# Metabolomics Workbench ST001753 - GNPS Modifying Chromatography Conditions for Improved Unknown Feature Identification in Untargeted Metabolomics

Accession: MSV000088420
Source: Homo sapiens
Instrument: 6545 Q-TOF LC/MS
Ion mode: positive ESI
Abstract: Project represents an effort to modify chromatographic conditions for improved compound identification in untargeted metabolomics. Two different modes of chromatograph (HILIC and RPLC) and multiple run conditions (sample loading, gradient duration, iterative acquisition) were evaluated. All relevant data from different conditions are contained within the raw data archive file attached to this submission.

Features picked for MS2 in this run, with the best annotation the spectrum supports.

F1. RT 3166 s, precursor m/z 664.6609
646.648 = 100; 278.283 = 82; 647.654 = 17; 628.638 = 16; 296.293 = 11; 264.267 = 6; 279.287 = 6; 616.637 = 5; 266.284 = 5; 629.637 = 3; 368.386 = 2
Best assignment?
Likely formula C43H85NO3 ([M+H]+, ion C43H86NO3+). Class: Sphingolipids.
Fragment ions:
- m/z 264.267 C18H34N+
- m/z 266.284 C18H36N+
- m/z 278.283 C19H36N+
- m/z 296.293 C19H38NO+
- m/z 616.637 C42H82NO+
- m/z 628.638 C43H82NO+
- m/z 646.648 C43H84NO2+

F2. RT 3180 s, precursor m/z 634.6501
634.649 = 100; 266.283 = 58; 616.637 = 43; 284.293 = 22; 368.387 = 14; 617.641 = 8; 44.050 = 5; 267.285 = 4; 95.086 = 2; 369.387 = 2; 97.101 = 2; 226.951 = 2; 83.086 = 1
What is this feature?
The ion is C42H84NO2+.
Chance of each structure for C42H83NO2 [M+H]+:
- 30% N-[(E,2S,3R)-3-hydroxyoctadec-4-en-2-yl]tetracosanamide, CCCCCCCCCCCCCC=CC(O)C(C)NC(=O)CCCCCCCCCCCCCCCCCCCCCCC
- 70% something else
Fragment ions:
- m/z 44.050 C2H6N+
- m/z 95.086 C7H11+
- m/z 266.283 C18H36N+
- m/z 284.293 C18H38NO+
- m/z 368.387 C24H50NO+
- m/z 616.637 C42H82NO+
- m/z 634.649 C42H84NO2+ precursor

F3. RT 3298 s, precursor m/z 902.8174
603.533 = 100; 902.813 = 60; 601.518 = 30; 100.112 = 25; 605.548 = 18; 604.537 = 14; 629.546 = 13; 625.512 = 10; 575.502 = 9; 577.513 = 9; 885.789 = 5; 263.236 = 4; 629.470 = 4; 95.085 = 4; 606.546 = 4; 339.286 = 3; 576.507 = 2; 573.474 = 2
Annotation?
The ion is C57H108NO6+. Class: Glycerolipids.
Fragment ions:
- m/z 263.236 C18H31O+
- m/z 575.502 C37H67O4+
- m/z 601.518 C39H69O4+
- m/z 603.533 C39H71O4+
- m/z 605.548 C39H73O4+
- m/z 629.546 C41H73O4+
- m/z 885.789 C57H105O6+
- m/z 902.813 C57H108NO6+ precursor

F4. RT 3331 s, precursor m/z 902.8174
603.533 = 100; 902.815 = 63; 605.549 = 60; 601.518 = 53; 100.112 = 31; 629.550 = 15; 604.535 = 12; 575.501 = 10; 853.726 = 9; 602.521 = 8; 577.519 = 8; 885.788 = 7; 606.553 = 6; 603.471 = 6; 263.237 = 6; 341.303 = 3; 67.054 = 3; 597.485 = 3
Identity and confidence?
The ion is C57H108NO6+. Class: Glycerolipids.
Fragment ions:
- m/z 263.237 C18H31O+
- m/z 575.501 C37H67O4+
- m/z 577.519 C37H69O4+
- m/z 601.518 C39H69O4+
- m/z 603.533 C39H71O4+
- m/z 605.549 C39H73O4+
- m/z 629.550 C41H73O4+
- m/z 885.788 C57H105O6+
- m/z 902.815 C57H108NO6+ precursor

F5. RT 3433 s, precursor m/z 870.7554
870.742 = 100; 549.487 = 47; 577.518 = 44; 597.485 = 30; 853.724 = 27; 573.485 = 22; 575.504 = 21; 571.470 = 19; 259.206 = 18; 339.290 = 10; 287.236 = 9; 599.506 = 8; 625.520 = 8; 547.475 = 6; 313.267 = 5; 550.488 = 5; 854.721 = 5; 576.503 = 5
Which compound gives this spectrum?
The ion is C55H100NO6+. Class: Glycerolipids.
Fragment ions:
- m/z 259.206 C18H27O+
- m/z 287.236 C20H31O+
- m/z 339.290 C24H37N+•
- m/z 549.487 C35H65O4+
- m/z 571.470 C37H63O4+
- m/z 573.485 C37H65O4+
- m/z 575.504 C37H67O4+
- m/z 577.518 C37H69O4+
- m/z 597.485 C39H65O4+
- m/z 625.520 C41H69O4+
- m/z 853.724 C55H97O6+
- m/z 854.721 C54H96NO6+
- m/z 870.742 C55H100NO6+ precursor

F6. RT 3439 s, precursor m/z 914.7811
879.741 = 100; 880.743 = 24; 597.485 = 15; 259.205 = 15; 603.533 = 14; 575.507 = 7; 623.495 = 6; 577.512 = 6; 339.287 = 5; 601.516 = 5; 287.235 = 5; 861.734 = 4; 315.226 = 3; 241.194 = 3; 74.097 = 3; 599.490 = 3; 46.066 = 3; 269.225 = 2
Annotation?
Likely formula C57H100O7 ([M+NH4]+, ion C57H104NO7+). Class: Glycerolipids.
Fragment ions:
- m/z 259.205 C18H27O+
- m/z 287.235 C20H31O+
- m/z 597.485 C39H65O4+
- m/z 601.516 C39H69O4+
- m/z 603.533 C39H71O4+
- m/z 861.734 C57H97O5+
- m/z 879.741 C57H99O6+

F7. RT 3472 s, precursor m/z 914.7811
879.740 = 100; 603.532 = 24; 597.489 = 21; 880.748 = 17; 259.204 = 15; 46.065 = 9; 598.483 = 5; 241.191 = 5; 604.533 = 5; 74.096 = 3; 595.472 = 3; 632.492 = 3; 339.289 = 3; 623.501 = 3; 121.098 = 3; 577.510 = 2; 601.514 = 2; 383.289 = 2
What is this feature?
Likely formula C57H100O7 ([M+NH4]+, ion C57H104NO7+). Class: Glycerolipids.
Fragment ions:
- m/z 259.204 C18H27O+
- m/z 597.489 C39H65O4+
- m/z 598.483 C38H64NO4+
- m/z 603.532 C39H71O4+
- m/z 879.740 C57H99O6+
- m/z 880.748 C57H100O6+•

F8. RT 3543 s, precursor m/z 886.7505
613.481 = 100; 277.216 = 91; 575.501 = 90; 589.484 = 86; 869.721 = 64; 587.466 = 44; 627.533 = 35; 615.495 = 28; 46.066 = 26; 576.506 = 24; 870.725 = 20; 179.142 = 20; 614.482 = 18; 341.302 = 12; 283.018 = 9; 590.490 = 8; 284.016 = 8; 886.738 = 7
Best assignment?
The ion is C55H100NO7+. Class: Glycerolipids.
Fragment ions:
- m/z 179.142 C12H19O+
- m/z 277.216 C18H29O2+
- m/z 575.501 C37H67O4+
- m/z 587.466 C37H63O5+
- m/z 589.484 C37H65O5+
- m/z 613.481 C39H65O5+
- m/z 615.495 C39H67O5+
- m/z 627.533 C41H71O4+
- m/z 869.721 C55H97O7+
- m/z 886.738 C55H100NO7+ precursor

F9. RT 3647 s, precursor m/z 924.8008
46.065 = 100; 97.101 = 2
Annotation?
The ion is C59H106NO6+. Class: Glycerolipids.

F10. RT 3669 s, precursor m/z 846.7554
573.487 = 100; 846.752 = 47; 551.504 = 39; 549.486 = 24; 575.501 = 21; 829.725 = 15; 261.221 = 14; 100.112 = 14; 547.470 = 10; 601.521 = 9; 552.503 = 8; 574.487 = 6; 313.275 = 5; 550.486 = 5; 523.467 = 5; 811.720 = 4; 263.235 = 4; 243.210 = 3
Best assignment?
The ion is C53H100NO6+. Class: Glycerolipids.
Fragment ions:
- m/z 261.221 C18H29O+
- m/z 547.470 C35H63O4+
- m/z 549.486 C35H65O4+
- m/z 551.504 C35H67O4+
- m/z 573.487 C37H65O4+
- m/z 575.501 C37H67O4+
- m/z 829.725 C53H97O6+
- m/z 846.752 C53H100NO6+ precursor

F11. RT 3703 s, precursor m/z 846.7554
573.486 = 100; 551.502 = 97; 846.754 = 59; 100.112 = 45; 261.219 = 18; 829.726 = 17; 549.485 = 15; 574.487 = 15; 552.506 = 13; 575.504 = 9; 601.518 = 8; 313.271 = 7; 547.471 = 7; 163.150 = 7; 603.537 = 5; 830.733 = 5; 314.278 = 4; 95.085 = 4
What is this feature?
The ion is C53H100NO6+. Class: Glycerolipids.
Fragment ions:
- m/z 547.471 C35H63O4+
- m/z 549.485 C35H65O4+
- m/z 551.502 C35H67O4+
- m/z 573.486 C37H65O4+
- m/z 575.504 C37H67O4+
- m/z 601.518 C39H69O4+
- m/z 829.726 C53H97O6+
- m/z 846.754 C53H100NO6+ precursor

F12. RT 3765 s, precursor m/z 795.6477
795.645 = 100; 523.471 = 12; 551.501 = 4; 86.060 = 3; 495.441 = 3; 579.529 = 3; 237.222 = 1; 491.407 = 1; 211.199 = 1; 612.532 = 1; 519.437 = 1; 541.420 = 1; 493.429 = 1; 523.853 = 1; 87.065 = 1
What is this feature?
Tentative composition C49H88NaO6+.
Fragment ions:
- m/z 237.222 C16H29O+
- m/z 495.441 C31H59O4+
- m/z 541.420 C33H58NaO4+
- m/z 579.529 C35H72NaO4+
- m/z 795.645 C49H88NaO6+ precursor

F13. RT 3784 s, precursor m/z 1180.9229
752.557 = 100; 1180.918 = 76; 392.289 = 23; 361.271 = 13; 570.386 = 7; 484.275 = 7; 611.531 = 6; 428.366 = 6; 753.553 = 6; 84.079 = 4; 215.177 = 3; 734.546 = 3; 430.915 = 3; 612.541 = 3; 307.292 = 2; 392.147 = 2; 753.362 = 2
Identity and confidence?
Not annotated.

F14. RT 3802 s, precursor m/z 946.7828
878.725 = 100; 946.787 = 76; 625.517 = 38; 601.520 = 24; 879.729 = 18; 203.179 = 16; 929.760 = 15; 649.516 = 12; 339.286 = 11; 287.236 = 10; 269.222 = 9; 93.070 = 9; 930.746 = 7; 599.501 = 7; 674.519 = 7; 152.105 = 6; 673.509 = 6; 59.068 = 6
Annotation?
The ion is C61H104NO6+. Class: Glycerolipids.
Fragment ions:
- m/z 93.070 C7H9+
- m/z 203.179 C15H23+
- m/z 287.236 C20H31O+
- m/z 599.501 C39H67O4+
- m/z 625.517 C41H69O4+
- m/z 649.516 C43H69O4+
- m/z 878.725 C56H96NO6+
- m/z 929.760 C61H101O6+
- m/z 946.787 C61H104NO6+ precursor

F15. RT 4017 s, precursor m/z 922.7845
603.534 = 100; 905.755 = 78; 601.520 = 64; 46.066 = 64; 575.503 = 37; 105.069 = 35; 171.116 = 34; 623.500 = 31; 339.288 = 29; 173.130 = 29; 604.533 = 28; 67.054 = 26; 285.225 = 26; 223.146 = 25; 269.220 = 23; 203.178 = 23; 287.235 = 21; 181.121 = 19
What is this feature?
The ion is C59H104NO6+.
Fragment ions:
- m/z 67.054 C5H7+
- m/z 171.116 C13H15+
- m/z 287.235 C20H31O+
- m/z 339.288 C21H39O3+
- m/z 575.503 C37H67O4+
- m/z 603.534 C39H71O4+
- m/z 623.500 C41H67O4+
- m/z 905.755 C59H101O6+

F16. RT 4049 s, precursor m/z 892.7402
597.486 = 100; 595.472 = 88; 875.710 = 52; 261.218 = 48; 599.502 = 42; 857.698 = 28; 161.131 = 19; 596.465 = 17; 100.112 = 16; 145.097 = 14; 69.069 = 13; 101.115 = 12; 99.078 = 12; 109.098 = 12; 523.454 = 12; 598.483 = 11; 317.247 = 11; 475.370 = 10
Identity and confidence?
The ion is C57H98NO6+. Class: Glycerolipids.
Fragment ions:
- m/z 69.069 C5H9+
- m/z 317.247 C21H33O2+
- m/z 595.472 C39H63O4+
- m/z 596.465 C38H62NO4+
- m/z 597.486 C39H65O4+
- m/z 598.483 C38H64NO4+
- m/z 599.502 C39H67O4+
- m/z 857.698 C57H93O5+
- m/z 875.710 C57H95O6+

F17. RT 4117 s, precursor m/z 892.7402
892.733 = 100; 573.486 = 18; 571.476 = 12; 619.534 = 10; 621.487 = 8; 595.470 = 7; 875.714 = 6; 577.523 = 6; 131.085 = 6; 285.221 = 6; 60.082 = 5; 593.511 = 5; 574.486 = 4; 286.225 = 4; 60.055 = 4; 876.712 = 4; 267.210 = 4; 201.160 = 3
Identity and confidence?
The ion is C57H98NO6+. Class: Glycerolipids.
Fragment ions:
- m/z 131.085 C10H11+
- m/z 267.210 C20H27+
- m/z 285.221 C20H29O+
- m/z 571.476 C40H61NO+•
- m/z 573.486 C37H65O4+
- m/z 577.523 C40H67NO+•
- m/z 593.511 C37H69O5+
- m/z 595.470 C39H63O4+
- m/z 621.487 C41H65O4+
- m/z 875.714 C57H95O6+
- m/z 892.733 C57H98NO6+ precursor

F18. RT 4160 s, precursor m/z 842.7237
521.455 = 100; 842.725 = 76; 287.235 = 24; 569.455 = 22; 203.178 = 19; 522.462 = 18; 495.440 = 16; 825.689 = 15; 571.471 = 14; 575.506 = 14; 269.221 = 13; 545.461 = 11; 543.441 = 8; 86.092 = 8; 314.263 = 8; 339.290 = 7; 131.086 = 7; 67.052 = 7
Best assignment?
Likely formula C53H92O6 ([M+NH4]+, ion C53H96NO6+). Class: Glycerolipids.
Fragment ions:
- m/z 131.086 C10H11+
- m/z 203.178 C15H23+
- m/z 287.235 C20H31O+
- m/z 339.290 C21H39O3+
- m/z 495.440 C31H59O4+
- m/z 521.455 C33H61O4+
- m/z 543.441 C35H59O4+
- m/z 569.455 C37H61O4+
- m/z 571.471 C37H63O4+
- m/z 842.725 C53H96NO6+ precursor

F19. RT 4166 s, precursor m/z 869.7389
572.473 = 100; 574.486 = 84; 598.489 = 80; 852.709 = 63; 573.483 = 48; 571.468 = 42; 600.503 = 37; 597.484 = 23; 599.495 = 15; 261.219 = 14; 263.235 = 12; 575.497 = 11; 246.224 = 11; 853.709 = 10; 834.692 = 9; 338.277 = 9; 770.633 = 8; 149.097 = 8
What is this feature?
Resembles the [M+NH4]+ spectrum of TG 52:6 (m/z 868.7389); the precursor differs by +N -CH. That gives C54H93NO6 ([M+NH4]+). The link is tentative.
Fragment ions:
- m/z 263.235 C18H31O+
- m/z 571.468 C32H63N2O6+
- m/z 573.483 C32H65N2O6+
- m/z 575.497 C32H67N2O6+
- m/z 852.709 C54H94NO6+

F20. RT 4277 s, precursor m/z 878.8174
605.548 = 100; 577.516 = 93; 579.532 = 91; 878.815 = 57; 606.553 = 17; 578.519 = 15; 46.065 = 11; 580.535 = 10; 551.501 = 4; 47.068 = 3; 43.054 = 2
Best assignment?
The ion is C55H108NO6+. Class: Glycerolipids.
Fragment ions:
- m/z 551.501 C35H67O4+
- m/z 577.516 C37H69O4+
- m/z 579.532 C37H71O4+
- m/z 605.548 C39H73O4+
- m/z 878.815 C55H108NO6+ precursor

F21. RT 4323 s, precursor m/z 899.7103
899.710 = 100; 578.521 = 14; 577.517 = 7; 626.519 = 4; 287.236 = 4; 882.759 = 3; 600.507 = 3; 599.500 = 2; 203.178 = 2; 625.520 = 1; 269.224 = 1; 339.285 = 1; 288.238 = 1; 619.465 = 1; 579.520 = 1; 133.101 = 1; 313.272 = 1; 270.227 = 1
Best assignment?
No annotation.

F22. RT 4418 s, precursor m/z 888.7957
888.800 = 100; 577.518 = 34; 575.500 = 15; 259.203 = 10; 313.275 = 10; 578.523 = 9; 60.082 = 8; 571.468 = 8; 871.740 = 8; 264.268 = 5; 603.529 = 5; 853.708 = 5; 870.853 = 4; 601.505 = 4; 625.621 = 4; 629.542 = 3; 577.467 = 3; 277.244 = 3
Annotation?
No annotation.

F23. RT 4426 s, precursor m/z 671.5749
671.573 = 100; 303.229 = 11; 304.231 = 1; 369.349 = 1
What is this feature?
Likely formula C45H76O2 ([M+Na]+, ion C45H76NaO2+). Class: Steroids and steroid derivatives.
Fragment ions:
- m/z 303.229 C18H32NaO2+
- m/z 671.573 C45H76NaO2+ precursor

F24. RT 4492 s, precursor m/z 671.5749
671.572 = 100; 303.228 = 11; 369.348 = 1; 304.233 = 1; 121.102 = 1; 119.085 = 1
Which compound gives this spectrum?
Likely formula C45H76O2 ([M+Na]+, ion C45H76NaO2+). Class: Steroids and steroid derivatives.
Fragment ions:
- m/z 119.085 C9H11+
- m/z 303.228 C18H32NaO2+
- m/z 671.572 C45H76NaO2+ precursor

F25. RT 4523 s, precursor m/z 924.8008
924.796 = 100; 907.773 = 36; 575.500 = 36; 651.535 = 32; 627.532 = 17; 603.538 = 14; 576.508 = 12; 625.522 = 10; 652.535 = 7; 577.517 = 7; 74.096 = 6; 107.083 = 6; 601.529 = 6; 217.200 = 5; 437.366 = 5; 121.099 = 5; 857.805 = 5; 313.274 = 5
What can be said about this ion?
The ion is C59H106NO6+. Class: Glycerolipids.
Fragment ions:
- m/z 313.274 C19H37O3+
- m/z 437.366 C30H47NO+•
- m/z 575.500 C37H67O4+
- m/z 576.508 C37H68O4+•
- m/z 577.517 C37H69O4+
- m/z 603.538 C42H69NO+•
- m/z 627.532 C41H71O4+
- m/z 651.535 C43H71O4+
- m/z 907.773 C59H103O6+
- m/z 924.796 C59H106NO6+ precursor

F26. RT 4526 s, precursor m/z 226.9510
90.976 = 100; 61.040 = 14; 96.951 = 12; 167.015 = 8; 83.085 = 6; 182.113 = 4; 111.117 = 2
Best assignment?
Unknown.

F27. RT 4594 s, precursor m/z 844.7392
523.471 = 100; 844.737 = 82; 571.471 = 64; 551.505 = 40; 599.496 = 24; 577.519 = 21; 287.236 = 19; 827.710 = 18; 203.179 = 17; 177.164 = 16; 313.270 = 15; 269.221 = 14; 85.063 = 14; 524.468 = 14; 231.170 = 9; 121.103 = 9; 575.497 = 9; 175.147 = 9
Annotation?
The ion is C53H98NO6+. Class: Glycerolipids.
Fragment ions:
- m/z 175.147 C13H19+
- m/z 177.164 C13H21+
- m/z 203.179 C15H23+
- m/z 287.236 C20H31O+
- m/z 523.471 C33H63O4+
- m/z 524.468 C32H62NO4+
- m/z 571.471 C37H63O4+
- m/z 577.519 C37H69O4+
- m/z 827.710 C53H95O6+
- m/z 844.737 C53H98NO6+ precursor

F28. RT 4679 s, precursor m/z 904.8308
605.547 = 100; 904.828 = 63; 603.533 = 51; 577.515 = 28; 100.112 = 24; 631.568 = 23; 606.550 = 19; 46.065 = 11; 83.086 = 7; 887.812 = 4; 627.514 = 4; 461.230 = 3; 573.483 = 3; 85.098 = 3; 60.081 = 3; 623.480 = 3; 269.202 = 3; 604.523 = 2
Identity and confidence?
The ion is C57H110NO6+. Class: Glycerolipids.
Fragment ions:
- m/z 83.086 C6H11+
- m/z 577.515 C37H69O4+
- m/z 603.533 C39H71O4+
- m/z 605.547 C39H73O4+
- m/z 904.828 C57H110NO6+ precursor
